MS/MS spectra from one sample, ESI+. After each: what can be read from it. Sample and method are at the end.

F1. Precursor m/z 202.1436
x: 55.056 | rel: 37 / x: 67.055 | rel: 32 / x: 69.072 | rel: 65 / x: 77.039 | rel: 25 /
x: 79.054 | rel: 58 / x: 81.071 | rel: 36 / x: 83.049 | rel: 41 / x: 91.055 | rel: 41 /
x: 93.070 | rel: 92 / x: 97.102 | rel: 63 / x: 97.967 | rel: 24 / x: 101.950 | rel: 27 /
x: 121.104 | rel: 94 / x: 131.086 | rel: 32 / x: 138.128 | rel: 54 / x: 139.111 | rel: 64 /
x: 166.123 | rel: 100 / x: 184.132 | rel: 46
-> Ion C10H20NO3+, likely [M+H]+ of C10H19NO3; structure open. Class: Fatty Acyls. Estimated probability 0.98. It comes off at 3.3 min.
Fragment ions: 55.056 C4H7+ loss of C6H13NO3 | 67.055 C5H7+ loss of C5H13NO3 | 69.072 C5H9+ loss of C5H11NO3 | 77.039 C6H5+ loss of C4H15NO3 | 79.054 C6H7+ loss of C4H13NO3 | 81.071 C6H9+ loss of C4H11NO3 | 83.049 C5H7O+ loss of C5H13NO2 | 91.055 C7H7+ loss of C3H13NO3 | 93.070 C7H9+ loss of C3H11NO3 | 97.102 C7H13+ loss of C3H7NO3 | 131.086 C10H11+ loss of H9NO3 | 138.128 C9H16N+ loss of CH2O2 + H2O | 139.111 C9H15O+ loss of CH5NO2 | 166.123 C10H16NO+ loss of 2 H2O | 184.132 C10H18NO2+ loss of H2O
Chance of each structure for C10H19NO3 [M+H]+: 10-amino-10-oxodecanoic acid, NC(=O)CCCCCCCCC(=O)O (0.35) | not listed (0.65)

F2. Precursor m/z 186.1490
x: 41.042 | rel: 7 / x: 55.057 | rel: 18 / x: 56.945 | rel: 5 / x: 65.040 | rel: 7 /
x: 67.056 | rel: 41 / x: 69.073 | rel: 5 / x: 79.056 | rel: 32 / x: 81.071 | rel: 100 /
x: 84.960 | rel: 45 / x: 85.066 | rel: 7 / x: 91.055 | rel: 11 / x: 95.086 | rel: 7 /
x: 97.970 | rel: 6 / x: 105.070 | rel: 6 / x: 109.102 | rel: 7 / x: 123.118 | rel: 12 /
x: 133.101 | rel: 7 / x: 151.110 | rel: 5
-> Ion formula C10H20NO2+; adduct and structure open. Estimated probability 1.00. It comes off at 3.4 min.
Fragment ions: 67.056 C5H7+ loss of C5H13NO2 | 79.056 C6H7+ loss of C4H13NO2 | 81.071 C6H9+ loss of C4H11NO2 | 85.066 C5H9O+ loss of C5H11NO | 91.055 C7H7+ loss of C3H13NO2 | 95.086 C7H11+ loss of C3H9NO2 | 105.070 C8H9+ loss of C2H11NO2 | 109.102 C8H13+ loss of C2H7NO2 | 123.118 C9H15+ loss of CH5NO2 | 133.101 C10H13+ loss of 2 H2O + NH3 | 151.110 C10H15O+ loss of H2O + NH3

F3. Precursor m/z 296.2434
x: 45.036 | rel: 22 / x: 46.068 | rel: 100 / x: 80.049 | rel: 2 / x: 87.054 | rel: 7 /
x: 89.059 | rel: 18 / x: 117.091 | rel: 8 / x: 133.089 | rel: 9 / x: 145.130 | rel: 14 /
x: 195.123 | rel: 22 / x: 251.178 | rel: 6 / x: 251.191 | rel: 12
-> No annotation. It comes off at 3.7 min.

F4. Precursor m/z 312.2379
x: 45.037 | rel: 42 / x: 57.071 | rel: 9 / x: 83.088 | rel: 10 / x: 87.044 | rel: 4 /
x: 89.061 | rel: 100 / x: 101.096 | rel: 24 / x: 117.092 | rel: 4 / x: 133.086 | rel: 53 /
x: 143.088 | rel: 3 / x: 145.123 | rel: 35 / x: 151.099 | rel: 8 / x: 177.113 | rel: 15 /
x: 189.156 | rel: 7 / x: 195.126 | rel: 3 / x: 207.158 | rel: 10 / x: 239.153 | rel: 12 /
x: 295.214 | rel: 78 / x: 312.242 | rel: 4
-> Ion C14H34NO6+, likely [M+NH4]+ of C14H30O6; structure open. Class: Organooxygen compounds. Estimated probability 0.92. It comes off at 3.8 min.
Fragment ions: 57.071 C4H9+ | 89.061 C4H9O2+ | 101.096 C6H13O+ | 117.092 C6H13O2+ loss of C8H21NO4 | 133.086 C6H13O3+ loss of C8H21NO3 | 145.123 C8H17O2+ loss of C6H17NO4 | 207.158 C10H23O4+ loss of C4H11NO2 | 295.214 C14H31O6+ loss of NH3
Chance of each structure for C14H30O6 [M+NH4]+: 2-[2-[2-[2-(2-butoxyethoxy)ethoxy]ethoxy]ethoxy]ethanol, CCCCOCCOCCOCCOCCOCCO (0.46) | not listed (0.54)

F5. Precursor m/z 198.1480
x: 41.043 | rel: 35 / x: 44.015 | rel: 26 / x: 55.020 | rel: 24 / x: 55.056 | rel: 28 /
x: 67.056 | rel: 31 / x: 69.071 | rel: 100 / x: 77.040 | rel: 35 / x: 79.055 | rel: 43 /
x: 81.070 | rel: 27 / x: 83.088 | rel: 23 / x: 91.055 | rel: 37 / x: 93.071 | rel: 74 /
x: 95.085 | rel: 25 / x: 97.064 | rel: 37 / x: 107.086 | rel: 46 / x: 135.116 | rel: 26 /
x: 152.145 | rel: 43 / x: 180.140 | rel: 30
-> Ion formula C11H20NO2+; adduct and structure open. Estimated probability 0.99. It comes off at 3.9 min.
Fragment ions: 69.071 C5H9+ loss of C6H11NO2 | 77.040 C6H5+ loss of C5H15NO2 | 79.055 C6H7+ loss of C5H13NO2 | 81.070 C6H9+ loss of C5H11NO2 | 91.055 C7H7+ loss of C4H13NO2 | 93.071 C7H9+ loss of C4H11NO2 | 95.085 C7H11+ loss of C4H9NO2 | 97.064 C6H9O+ loss of C5H11NO | 107.086 C8H11+ loss of C3H9NO2 | 135.116 C10H15+ loss of CH5NO2 | 152.145 C10H18N+ loss of CH2O2 | 180.140 C11H18NO+ loss of H2O
Chance of each structure for C11H19NO2 [M+H]+: azacyclododecane-2,12-dione, O=C1CCCCCCCCCC(=O)N1 (0.10) | not listed (0.90)

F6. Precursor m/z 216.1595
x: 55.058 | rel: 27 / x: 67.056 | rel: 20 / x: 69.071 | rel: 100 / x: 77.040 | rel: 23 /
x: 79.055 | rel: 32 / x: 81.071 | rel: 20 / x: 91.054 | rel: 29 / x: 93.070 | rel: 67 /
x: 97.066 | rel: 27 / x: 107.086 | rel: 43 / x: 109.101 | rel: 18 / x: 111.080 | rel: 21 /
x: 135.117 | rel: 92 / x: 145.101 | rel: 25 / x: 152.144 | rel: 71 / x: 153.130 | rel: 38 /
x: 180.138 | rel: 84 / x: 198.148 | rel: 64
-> Ion C11H22NO3+, likely [M+H]+ of C11H21NO3; structure open. Class: Fatty Acyls. Estimated probability 1.00. It comes off at 3.9 min.
Fragment ions: 69.071 C5H9+ loss of C6H13NO3 | 77.040 C6H5+ loss of C5H17NO3 | 79.055 C6H7+ loss of C5H15NO3 | 81.071 C6H9+ loss of C5H13NO3 | 91.054 C7H7+ loss of C4H15NO3 | 93.070 C7H9+ loss of C4H13NO3 | 97.066 C6H9O+ loss of C5H13NO2 | 107.086 C8H11+ loss of C3H11NO3 | 109.101 C8H13+ loss of C3H9NO3 | 111.080 C7H11O+ loss of C4H11NO2 | 135.117 C10H15+ loss of CH7NO3 | 145.101 C11H13+ loss of H9NO3 | 152.144 C10H18N+ loss of CH2O2 + H2O | 180.138 C11H18NO+ loss of 2 H2O | 198.148 C11H20NO2+ loss of H2O
Chance of each structure for C11H21NO3 [M+H]+: 11-amino-11-oxoundecanoic acid, NC(=O)CCCCCCCCCC(=O)O (in silico) (0.18) | not listed (0.82)

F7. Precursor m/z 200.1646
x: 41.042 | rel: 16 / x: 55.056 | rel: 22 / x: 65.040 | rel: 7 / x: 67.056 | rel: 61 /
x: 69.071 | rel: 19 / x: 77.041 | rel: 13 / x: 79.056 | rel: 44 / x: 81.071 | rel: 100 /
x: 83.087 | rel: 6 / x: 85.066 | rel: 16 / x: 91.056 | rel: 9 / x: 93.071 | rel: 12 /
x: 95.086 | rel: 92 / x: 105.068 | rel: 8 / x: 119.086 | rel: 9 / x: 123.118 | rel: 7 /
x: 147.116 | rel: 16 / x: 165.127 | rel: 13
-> Ion formula C11H22NO2+; adduct and structure open. Estimated probability 0.98. It comes off at 4.1 min.
Fragment ions: 65.040 C5H5+ loss of C6H17NO2 | 67.056 C5H7+ loss of C6H15NO2 | 69.071 C5H9+ loss of C6H13NO2 | 79.056 C6H7+ loss of C5H15NO2 | 81.071 C6H9+ loss of C5H13NO2 | 85.066 C5H9O+ loss of C6H13NO | 91.056 C7H7+ loss of C4H15NO2 | 93.071 C7H9+ loss of C4H13NO2 | 95.086 C7H11+ loss of C4H11NO2 | 119.086 C9H11+ loss of C2H11NO2 | 123.118 C9H15+ loss of C2H7NO2 | 147.116 C11H15+ loss of 2 H2O + NH3 | 165.127 C11H17O+ loss of H2O + NH3

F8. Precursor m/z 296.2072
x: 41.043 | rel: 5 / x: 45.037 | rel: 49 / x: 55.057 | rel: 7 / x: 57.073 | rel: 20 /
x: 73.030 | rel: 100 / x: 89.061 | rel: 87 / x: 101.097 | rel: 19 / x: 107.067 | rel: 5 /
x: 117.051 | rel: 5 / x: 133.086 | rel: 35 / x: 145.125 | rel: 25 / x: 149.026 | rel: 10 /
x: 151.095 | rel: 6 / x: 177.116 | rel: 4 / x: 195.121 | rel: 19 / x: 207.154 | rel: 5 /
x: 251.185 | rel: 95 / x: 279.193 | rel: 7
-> Ion C13H30NO6+, likely [M+NH4]+ of C13H26O6; structure open. Estimated probability 0.92. It comes off at 4.2 min.
Fragment ions: 73.030 C3H5O2+ | 89.061 C4H9O2+ | 101.097 C6H13O+ loss of C7H17NO5 | 133.086 C6H13O3+ loss of C7H17NO3 | 151.095 C6H15O4+ loss of C7H15NO2 | 251.185 C12H27O5+ loss of CH3NO
Chance of each structure for C13H26O6 [M+NH4]+: CCCCOCCOCCOCCOCCOC=O (in silico) (0.22) | not listed (0.78)

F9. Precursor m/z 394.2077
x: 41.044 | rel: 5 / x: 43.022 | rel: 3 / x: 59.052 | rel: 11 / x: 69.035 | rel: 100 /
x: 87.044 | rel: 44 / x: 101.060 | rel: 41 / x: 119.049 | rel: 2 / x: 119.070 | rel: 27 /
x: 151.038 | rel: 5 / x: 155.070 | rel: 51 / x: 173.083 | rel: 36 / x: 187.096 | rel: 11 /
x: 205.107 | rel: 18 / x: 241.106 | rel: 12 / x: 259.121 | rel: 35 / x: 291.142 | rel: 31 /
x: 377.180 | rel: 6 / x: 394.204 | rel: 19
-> Ion formula C17H32NO9+; adduct and structure open. Estimated probability 0.97. It comes off at 4.3 min.
Fragment ions: 69.035 C4H5O+ | 87.044 C4H7O2+ | 101.060 C5H9O2+ | 119.070 C5H11O3+ | 151.038 C8H7O3+ | 155.070 C8H11O3+ | 187.096 C9H15O4+ | 205.107 C9H17O5+ loss of C8H15NO4 | 291.142 C13H23O7+ loss of C4H9NO2 | 377.180 C17H29O9+ loss of NH3 | 394.204 C17H32NO9+ (precursor)

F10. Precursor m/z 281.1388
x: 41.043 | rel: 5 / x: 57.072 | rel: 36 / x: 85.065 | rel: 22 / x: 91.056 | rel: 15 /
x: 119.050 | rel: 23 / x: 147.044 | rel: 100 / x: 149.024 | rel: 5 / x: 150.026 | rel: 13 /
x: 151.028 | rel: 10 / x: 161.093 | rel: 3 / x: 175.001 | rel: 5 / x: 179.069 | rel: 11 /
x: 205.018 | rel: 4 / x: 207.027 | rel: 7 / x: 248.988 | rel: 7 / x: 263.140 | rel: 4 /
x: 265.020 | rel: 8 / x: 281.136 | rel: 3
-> Ion C15H21O5+, likely [M+H]+ of C15H20O5; structure open. Estimated probability 0.97. It comes off at 4.3 min.
Fragment ions: 85.065 C5H9O+ loss of C10H12O4 | 91.056 C7H7+ loss of C8H14O5 | 119.050 C8H7O+ loss of C7H14O4 | 147.044 C9H7O2+ loss of C6H14O3 | 149.024 C8H5O3+ loss of C7H16O2 | 179.069 C10H11O3+ loss of C5H10O2 | 281.136 C15H21O5+ (precursor)

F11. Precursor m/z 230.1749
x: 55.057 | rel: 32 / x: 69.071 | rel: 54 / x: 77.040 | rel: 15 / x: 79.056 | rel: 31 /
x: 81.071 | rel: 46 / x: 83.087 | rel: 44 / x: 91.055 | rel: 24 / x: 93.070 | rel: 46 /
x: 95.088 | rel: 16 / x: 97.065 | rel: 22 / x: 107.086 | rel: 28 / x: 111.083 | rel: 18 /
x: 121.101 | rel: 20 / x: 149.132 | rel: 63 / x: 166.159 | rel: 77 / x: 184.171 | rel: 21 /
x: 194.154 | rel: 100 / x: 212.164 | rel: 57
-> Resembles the [M+H]+ spectrum of Dodecanedioic acid (O=C(O)CCCCCCCCCCC(=O)O, m/z 231.1591); the precursor differs by +HN -O. Formula C12H23NO3, [M+H]+. Likely change: O replaced by NH (such as acid to amide). Treat the relationship as a lead only. It comes off at 4.4 min.
Fragment ions: 69.071 C5H9+ loss of C7H15NO3 | 81.071 C6H9+ loss of C6H15NO3 | 83.087 C6H11+ loss of C6H13NO3 | 91.055 C7H7+ loss of C5H17NO3 | 93.070 C7H9+ loss of C5H15NO3 | 97.065 C6H9O+ loss of C6H15NO2 | 107.086 C8H11+ loss of C4H13NO3 | 121.101 C9H13+ loss of C3H11NO3 | 149.132 C11H17+ loss of CH7NO3 | 166.159 C11H20N+ loss of CH2O2 + H2O | 184.171 C11H22NO+ loss of CH2O2 | 194.154 C12H20NO+ loss of 2 H2O | 212.164 C12H22NO2+ loss of H2O

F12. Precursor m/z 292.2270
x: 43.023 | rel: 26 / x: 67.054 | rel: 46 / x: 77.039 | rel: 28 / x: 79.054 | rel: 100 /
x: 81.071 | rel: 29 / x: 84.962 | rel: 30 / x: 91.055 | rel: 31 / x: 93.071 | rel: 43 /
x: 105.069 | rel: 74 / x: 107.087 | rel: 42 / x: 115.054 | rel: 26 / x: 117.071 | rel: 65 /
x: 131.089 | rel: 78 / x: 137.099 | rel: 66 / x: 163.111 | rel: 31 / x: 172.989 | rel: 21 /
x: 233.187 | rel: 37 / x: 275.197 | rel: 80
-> Ion formula C18H30NO2+; adduct and structure open. Estimated probability 0.95. It comes off at 4.5 min.
Fragment ions: 67.054 C5H7+ | 77.039 C6H5+ | 79.054 C6H7+ | 81.071 C6H9+ | 91.055 C7H7+ | 93.071 C7H9+ loss of C11H21NO2 | 105.069 C8H9+ loss of C10H21NO2 | 107.087 C8H11+ loss of C10H19NO2 | 115.054 C9H7+ loss of C9H23NO2 | 117.071 C9H9+ loss of C9H21NO2 | 163.111 C11H15O+ loss of C7H15NO

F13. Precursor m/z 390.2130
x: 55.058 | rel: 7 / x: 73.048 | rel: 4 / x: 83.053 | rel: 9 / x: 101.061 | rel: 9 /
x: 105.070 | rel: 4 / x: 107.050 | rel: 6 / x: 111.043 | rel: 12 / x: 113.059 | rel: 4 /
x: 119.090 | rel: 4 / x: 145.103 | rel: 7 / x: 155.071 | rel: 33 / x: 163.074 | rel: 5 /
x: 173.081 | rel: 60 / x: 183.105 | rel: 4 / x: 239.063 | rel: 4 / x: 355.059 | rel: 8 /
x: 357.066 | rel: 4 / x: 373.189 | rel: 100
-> Ion C18H32NO8+, likely [M+NH4]+ of C18H28O8; structure open. Class: Carboxylic acids and derivatives. Estimated probability 0.96. It comes off at 4.7 min.
Fragment ions: 101.061 C5H9O2+ | 107.050 C7H7O+ | 111.043 C6H7O2+ | 145.103 C11H13+ | 155.071 C8H11O3+ | 163.074 C10H11O2+ | 173.081 C8H13O4+ | 373.189 C18H29O8+ loss of NH3
Chance of each structure for C18H28O8 [M+NH4]+: O=C1CCCCC(=O)OCCOC(=O)CCCCC(=O)OCCCCO1 (in silico) (0.11) | not listed (0.89)

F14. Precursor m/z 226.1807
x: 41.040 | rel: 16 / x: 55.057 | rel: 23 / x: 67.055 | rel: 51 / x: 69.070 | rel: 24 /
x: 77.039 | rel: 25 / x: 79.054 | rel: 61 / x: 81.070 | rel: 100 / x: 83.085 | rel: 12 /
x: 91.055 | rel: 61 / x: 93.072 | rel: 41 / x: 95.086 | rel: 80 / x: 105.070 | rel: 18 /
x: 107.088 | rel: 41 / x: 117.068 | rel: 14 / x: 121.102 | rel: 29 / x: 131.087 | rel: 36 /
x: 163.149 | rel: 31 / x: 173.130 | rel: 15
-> Ion formula C13H24NO2+; adduct and structure open. Estimated probability 1.00. It comes off at 4.8 min.
Fragment ions: 41.040 C3H5+ loss of C10H19NO2 | 67.055 C5H7+ loss of C8H17NO2 | 69.070 C5H9+ loss of C8H15NO2 | 77.039 C6H5+ loss of C7H19NO2 | 79.054 C6H7+ loss of C7H17NO2 | 81.070 C6H9+ loss of C7H15NO2 | 83.085 C6H11+ loss of C7H13NO2 | 91.055 C7H7+ loss of C6H17NO2 | 95.086 C7H11+ loss of C6H13NO2 | 105.070 C8H9+ loss of C5H15NO2 | 121.102 C9H13+ loss of C4H11NO2 | 131.087 C10H11+ loss of C3H13NO2 | 163.149 C12H19+ loss of CH5NO2

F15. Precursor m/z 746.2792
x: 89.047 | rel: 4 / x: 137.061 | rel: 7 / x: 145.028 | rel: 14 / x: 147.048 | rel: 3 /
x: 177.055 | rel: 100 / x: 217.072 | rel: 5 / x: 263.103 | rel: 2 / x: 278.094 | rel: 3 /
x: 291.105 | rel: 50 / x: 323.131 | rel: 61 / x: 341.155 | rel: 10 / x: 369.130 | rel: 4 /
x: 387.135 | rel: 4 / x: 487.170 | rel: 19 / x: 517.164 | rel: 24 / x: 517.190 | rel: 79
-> Ion formula C40H44NO13+; adduct and structure open. Estimated probability 0.98. It comes off at 4.9 min.
Fragment ions: 137.061 C8H9O2+ | 145.028 C9H5O2+ | 177.055 C10H9O3+ | 217.072 C9H13O6+ | 341.155 C24H21O2+ | 387.135 C28H19O2+

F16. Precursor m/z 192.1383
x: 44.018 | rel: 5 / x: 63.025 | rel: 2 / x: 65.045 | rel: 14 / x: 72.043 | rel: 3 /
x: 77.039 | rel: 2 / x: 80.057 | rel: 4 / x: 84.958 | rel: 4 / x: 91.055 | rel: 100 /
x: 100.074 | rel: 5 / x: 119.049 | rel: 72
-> Ion formula C12H18NO+; adduct and structure open. Class: Benzene and substituted derivatives. Estimated probability 1.00. It comes off at 4.9 min.
Fragment ions: 91.055 C7H7+ loss of C5H11NO | 119.049 C8H7O+ loss of C4H11N

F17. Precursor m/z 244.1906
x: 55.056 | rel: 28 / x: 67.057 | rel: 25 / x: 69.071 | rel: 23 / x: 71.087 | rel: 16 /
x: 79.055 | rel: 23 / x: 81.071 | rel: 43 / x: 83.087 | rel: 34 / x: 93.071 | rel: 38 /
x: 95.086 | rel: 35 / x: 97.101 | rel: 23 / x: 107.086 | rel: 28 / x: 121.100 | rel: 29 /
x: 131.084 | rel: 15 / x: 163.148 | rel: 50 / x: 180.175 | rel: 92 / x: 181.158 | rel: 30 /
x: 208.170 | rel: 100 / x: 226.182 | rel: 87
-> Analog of Brassylic acid (O=C(O)CCCCCCCCCCCC(=O)O); mass difference -0.9840, +HN -O. Ion C13H26NO3+, neutral C13H25NO3. Likely change: O replaced by NH (such as acid to amide). Treat the relationship as a lead only. It comes off at 4.9 min.
Fragment ions: 69.071 C5H9+ loss of C8H17NO3 | 71.087 C5H11+ loss of C8H15NO3 | 79.055 C6H7+ loss of C7H19NO3 | 81.071 C6H9+ loss of C7H17NO3 | 83.087 C6H11+ loss of C7H15NO3 | 93.071 C7H9+ loss of C6H17NO3 | 95.086 C7H11+ loss of C6H15NO3 | 97.101 C7H13+ loss of C6H13NO3 | 107.086 C8H11+ loss of C5H15NO3 | 121.100 C9H13+ loss of C4H13NO3 | 131.084 C10H11+ loss of C3H15NO3 | 163.148 C12H19+ loss of CH7NO3 | 180.175 C12H22N+ loss of CH2O2 + H2O | 181.158 C12H21O+ loss of CH5NO2 | 208.170 C13H22NO+ loss of 2 H2O | 226.182 C13H24NO2+ loss of H2O

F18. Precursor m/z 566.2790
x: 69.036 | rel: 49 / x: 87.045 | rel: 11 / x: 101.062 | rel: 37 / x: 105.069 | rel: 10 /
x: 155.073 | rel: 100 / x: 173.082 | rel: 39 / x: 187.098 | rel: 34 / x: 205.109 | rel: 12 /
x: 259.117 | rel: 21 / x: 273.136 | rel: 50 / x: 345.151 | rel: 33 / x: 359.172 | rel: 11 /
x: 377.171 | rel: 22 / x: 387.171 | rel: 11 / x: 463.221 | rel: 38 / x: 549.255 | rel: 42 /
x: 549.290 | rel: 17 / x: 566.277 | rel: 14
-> Ion formula C25H44NO13+; adduct and structure open. Estimated probability 0.94. It comes off at 5.0 min.
Fragment ions: 87.045 C4H7O2+ | 105.069 C8H9+ | 173.082 C8H13O4+ | 187.098 C9H15O4+ | 259.117 C12H19O6+ | 345.151 C16H25O8+ | 359.172 C17H27O8+ | 549.255 C25H41O13+ loss of NH3 | 566.277 C25H44NO13+ (precursor)

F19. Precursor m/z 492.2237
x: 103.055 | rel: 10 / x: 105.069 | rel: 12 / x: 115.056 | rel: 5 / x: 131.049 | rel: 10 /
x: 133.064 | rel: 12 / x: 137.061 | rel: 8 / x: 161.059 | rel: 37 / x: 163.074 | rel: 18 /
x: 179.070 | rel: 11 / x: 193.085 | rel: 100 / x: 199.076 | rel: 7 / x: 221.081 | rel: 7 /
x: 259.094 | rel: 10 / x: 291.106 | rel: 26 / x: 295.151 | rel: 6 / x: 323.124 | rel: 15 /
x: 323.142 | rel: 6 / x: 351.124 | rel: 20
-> Ion C25H34NO9+, likely [M+NH4]+ of C25H30O9; structure open. Class: Phenols. Estimated probability 0.97. It comes off at 5.0 min.
Fragment ions: 103.055 C8H7+ | 105.069 C8H9+ | 115.056 C9H7+ | 131.049 C9H7O+ | 133.064 C9H9O+ | 137.061 C8H9O2+ | 161.059 C10H9O2+ | 163.074 C10H11O2+ | 179.070 C10H11O3+ | 193.085 C11H13O3+ | 199.076 C13H11O2+ | 221.081 C12H13O4+ | 291.106 C12H19O8+
Chance of each structure for C25H30O9 [M+NH4]+: COCC=Cc1ccc(OC(COC(C)=O)C(OC(C)=O)c2ccc(O)c(OC)c2)c(OC)c1 (in silico) (0.09) | COc1cc(C(OC)C(COC(C)=O)Oc2ccc(C=CCOC(C)=O)cc2OC)ccc1O (in silico) (0.08) | not listed (0.83)

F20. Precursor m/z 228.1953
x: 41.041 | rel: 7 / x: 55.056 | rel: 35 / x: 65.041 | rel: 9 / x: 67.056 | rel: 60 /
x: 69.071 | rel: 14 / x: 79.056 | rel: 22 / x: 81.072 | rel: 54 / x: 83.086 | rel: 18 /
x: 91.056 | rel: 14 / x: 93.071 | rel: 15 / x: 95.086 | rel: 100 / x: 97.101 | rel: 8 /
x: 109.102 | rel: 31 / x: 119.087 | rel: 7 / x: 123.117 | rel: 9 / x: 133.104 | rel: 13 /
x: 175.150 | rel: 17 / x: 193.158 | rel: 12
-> Ion formula C13H26NO2+; adduct and structure open. Estimated probability 1.00. It comes off at 5.1 min.
Fragment ions: 67.056 C5H7+ loss of C8H19NO2 | 69.071 C5H9+ loss of C8H17NO2 | 79.056 C6H7+ loss of C7H19NO2 | 83.086 C6H11+ loss of C7H15NO2 | 91.056 C7H7+ loss of C6H19NO2 | 93.071 C7H9+ loss of C6H17NO2 | 95.086 C7H11+ loss of C6H15NO2 | 97.101 C7H13+ loss of C6H13NO2 | 109.102 C8H13+ loss of C5H13NO2 | 119.087 C9H11+ loss of C4H15NO2 | 123.117 C9H15+ loss of C4H11NO2 | 175.150 C13H19+ loss of 2 H2O + NH3 | 193.158 C13H21O+ loss of H2O + NH3

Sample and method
Source given for the study: unidentified soil organisms
Instrument: TripleTOF 5600
Material: soil
Method: positive mode, TripleTOF 5600
Title: Nitrogen deposition soil samples
Keywords: untargeted soil metabolomics
